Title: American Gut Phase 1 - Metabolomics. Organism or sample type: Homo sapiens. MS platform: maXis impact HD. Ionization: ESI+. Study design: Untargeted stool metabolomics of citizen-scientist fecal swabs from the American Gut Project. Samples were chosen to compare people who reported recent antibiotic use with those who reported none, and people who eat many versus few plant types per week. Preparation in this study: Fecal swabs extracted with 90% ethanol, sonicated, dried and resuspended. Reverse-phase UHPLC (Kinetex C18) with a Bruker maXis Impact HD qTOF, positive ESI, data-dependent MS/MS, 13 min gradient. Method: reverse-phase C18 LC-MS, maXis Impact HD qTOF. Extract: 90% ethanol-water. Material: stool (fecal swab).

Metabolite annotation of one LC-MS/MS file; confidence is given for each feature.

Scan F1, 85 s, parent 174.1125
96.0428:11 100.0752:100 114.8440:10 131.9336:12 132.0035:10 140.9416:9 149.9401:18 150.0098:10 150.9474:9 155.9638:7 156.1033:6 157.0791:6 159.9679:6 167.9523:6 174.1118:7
C8H16NO3+; most likely C8H15NO3 as [M+H]+. No structure assigned. Estimated probability 0.98.

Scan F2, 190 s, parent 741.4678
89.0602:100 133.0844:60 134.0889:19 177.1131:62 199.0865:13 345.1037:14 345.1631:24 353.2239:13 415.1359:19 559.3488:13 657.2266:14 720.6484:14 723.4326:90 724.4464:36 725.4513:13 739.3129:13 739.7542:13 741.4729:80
Unknown.

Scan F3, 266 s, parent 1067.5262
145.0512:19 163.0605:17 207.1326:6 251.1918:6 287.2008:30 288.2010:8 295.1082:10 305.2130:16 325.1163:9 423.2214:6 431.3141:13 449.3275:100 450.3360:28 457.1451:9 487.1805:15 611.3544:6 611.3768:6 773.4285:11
Main product ions: 773.4285 C39H65O15+, 487.1805 C22H31O12+, 449.3275 C27H45O5+, 431.3141 C27H43O4+, 287.2008 C19H27O2+, 163.0605 C6H11O5+. C50H83O24+; most likely C50H82O24 as [M+H]+. No structure assigned. Class: Steroids and steroid derivatives. Estimated probability 0.95.
Candidates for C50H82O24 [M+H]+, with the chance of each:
- CC1CCC2(OC1)OC1CC3C4CC(O)C5CC(OC6OC(CO)C(OC7OC(CO)C(O)C(OC8OCC(O)C(O)C8O)C7OC7OC(CO)C(O)C(O)C7O)C(O)C6O)C(O)CC5(C)C4CCC3(C)C1C2C: 0.38
- CC1CCC2(OC1)OC1CC3C4CC(O)C5CC(OC6OC(CO)C(OC7OC(CO)C(OC8OCC(O)C(O)C8O)C(O)C7OC7OC(CO)C(O)C(O)C7O)C(O)C6O)C(O)CC5(C)C4CCC3(C)C1C2C: 0.09
- CC1CCC2(OC1)OC1CC3C4CC(O)C5CC(OC6OC(CO)C(OC7OC(CO)C(O)C(OC8OCC(O)C(O)C8OC8OC(CO)C(O)C(O)C8O)C7O)C(O)C6O)C(O)CC5(C)C4CCC3(C)C1C2C: 0.05
- CC1CCC2(OC1)OC1C(O)C3C4CCC5CC(OC6OC(CO)C(OC7OC(CO)C(O)C(OC8OCC(O)C(O)C8O)C7OC7OC(CO)C(O)C(O)C7O)C(O)C6O)C(O)CC5(C)C4CCC3(C)C1C2C: 0.05
- CC1CCC2(OC1)OC1CC3C4CC(O)C5CC(OC6OC(CO)C(OC7OC(CO)C(O)C(O)C7OC7OC(CO)C(O)C(OC8OCC(O)C(O)C8O)C7O)C(O)C6O)C(O)CC5(C)C4CCC3(C)C1C2C: 0.04
- none of these: 0.39

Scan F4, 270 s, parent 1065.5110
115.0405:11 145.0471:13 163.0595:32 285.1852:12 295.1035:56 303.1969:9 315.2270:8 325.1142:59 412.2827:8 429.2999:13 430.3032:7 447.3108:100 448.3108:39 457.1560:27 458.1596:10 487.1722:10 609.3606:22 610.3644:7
C50H81O24+; most likely C50H80O24 as [M+H]+. No structure assigned. Class: Steroids and steroid derivatives. Estimated probability 0.98.
Candidates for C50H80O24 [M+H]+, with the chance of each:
- CC1CCC2(OC1)OC1CC3C4CC(O)C5CC(OC6OC(CO)C(OC7OC(CO)C(O)C(OC8OCC(O)C(O)C8O)C7OC7OC(CO)C(O)C(O)C7O)C(O)C6O)CCC5(C)C4CC(=O)C3(C)C1C2C: 0.37
- CC1CCC2(OC1)OC1CC3C4CC(O)C5CC(OC6OC(CO)C(OC7OC(CO)C(OC8OCC(O)C(O)C8O)C(O)C7OC7OC(CO)C(O)C(O)C7O)C(O)C6O)CCC5(C)C4CC(=O)C3(C)C1C2C: 0.09
- CC1CCC2(OC1)OC1CC3C4CCC5CC(OC6OC(CO)C(OC7OC(CO)C(O)C(OC8OCC(O)C(O)C8O)C7OC7OC(CO)C(O)C(O)C7O)C(O)C6O)C(O)CC5(C)C4CC(=O)C3(C)C1C2C: 0.07
- CC1COC2(OC3CC4C5CCC6CC(OC7OC(CO)C(OC8OC(CO)C(O)C(OC9OCC(O)C(O)C9O)C8OC8OC(CO)C(O)C(O)C8O)C(O)C7O)CCC6(C)C5CC(=O)C4(C)C3C2C)C(O)C1: 0.03
- none of these: 0.44

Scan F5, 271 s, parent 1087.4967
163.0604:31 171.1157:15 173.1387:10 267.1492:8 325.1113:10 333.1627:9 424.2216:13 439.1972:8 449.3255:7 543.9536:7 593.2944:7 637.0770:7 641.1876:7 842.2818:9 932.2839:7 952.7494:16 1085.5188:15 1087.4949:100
C50H80NaO24+; most likely C50H80O24 as [M+Na]+. No structure assigned. Class: Steroids and steroid derivatives. Another ion of the same compound would help confirm this. Estimated probability 0.92.

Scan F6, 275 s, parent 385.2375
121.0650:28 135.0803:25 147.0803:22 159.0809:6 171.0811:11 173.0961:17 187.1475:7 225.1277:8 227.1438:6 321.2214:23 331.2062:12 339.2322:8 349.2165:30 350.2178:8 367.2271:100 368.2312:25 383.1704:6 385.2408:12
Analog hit: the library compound | CC(C=CC(=O)O)C1CCC2C3C(=O)CC4CC(O)CCC4(C)C3CCC12C | [M+H-H2O]+ | delta +13.9793 | +O -H2. Ion formula C24H33O4+. The link is tentative.

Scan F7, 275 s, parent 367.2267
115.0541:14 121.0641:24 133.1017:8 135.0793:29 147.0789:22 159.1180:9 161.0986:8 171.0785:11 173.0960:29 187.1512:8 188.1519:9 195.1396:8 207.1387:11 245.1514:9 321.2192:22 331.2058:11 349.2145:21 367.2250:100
Ion formula C24H31O3+; adduct and structure open. Estimated probability 1.00.

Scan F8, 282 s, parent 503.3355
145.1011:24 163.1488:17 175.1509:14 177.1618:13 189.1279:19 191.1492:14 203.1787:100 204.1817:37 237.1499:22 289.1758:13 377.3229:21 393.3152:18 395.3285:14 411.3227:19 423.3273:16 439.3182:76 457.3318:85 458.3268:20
Ion formula C30H47O6+; adduct and structure open. Estimated probability 0.99.
Candidates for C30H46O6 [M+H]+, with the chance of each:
- Medicagenic acid, CC1(C)CCC2(C(=O)O)CCC3(C)C(=CCC4C5(C)CC(O)C(O)C(C)(C(=O)O)C5CCC43C)C2C1: 0.25
- C=C(CO)C1CCC2(C(=O)O)CCC3(C)C(CCC4C5(C)CCC(O)C(C)(C(=O)O)C5CCC43C)C12: 0.04
- none of these: 0.71

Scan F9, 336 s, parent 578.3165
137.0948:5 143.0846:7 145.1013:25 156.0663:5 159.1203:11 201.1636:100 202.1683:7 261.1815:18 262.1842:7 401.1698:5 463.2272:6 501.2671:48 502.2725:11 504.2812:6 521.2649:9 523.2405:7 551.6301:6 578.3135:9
Ion formula C27H48NO12+; adduct and structure open. Estimated probability 0.92.

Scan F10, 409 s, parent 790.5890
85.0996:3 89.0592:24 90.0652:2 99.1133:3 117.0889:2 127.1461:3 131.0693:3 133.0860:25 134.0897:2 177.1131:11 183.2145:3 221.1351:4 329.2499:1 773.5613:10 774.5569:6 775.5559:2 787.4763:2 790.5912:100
Assigned ions: 774.5569 C38H80NO14+, 773.5613 C39H81O14+, 133.0860 C6H13O3+, 89.0592 C4H9O2+. Ion formula C39H84NO14+; adduct and structure open. Class: Organooxygen compounds. Estimated probability 0.92.

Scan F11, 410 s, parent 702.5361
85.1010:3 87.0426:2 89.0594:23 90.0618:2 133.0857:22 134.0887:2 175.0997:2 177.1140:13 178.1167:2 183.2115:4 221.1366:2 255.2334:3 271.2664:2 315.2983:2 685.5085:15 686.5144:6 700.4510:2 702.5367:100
Ion formula C35H76NO12+; adduct and structure open. Class: Organooxygen compounds. Estimated probability 0.98.

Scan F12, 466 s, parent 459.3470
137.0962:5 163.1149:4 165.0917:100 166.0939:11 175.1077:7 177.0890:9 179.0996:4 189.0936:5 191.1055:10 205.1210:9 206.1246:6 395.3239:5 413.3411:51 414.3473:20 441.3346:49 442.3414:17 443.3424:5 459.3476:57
Ion formula C29H47O4+; adduct and structure open. Class: Prenol lipids. Estimated probability 0.99.

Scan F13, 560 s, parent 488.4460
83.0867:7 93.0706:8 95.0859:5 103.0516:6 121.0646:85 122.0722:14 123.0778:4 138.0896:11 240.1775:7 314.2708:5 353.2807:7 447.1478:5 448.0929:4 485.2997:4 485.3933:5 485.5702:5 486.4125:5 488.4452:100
Ion formula C32H58NO2+; adduct and structure open. Estimated probability 0.96.

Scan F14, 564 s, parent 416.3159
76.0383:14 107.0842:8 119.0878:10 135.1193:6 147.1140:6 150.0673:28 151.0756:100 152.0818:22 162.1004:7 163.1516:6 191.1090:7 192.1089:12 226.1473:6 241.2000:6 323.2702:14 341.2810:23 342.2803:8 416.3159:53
Fragments: 151.0756 C9H11O2+, 76.0383 C2H6NO2+. Ion formula C26H42NO3+; adduct and structure open. Estimated probability 0.92.
Candidates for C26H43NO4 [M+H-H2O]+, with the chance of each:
- Glycolithocholic acid, CC(CCC(=O)NCC(=O)O)C1CCC2C3CCC4CC(O)CCC4(C)C3CCC12C: 0.25
- none of these: 0.75
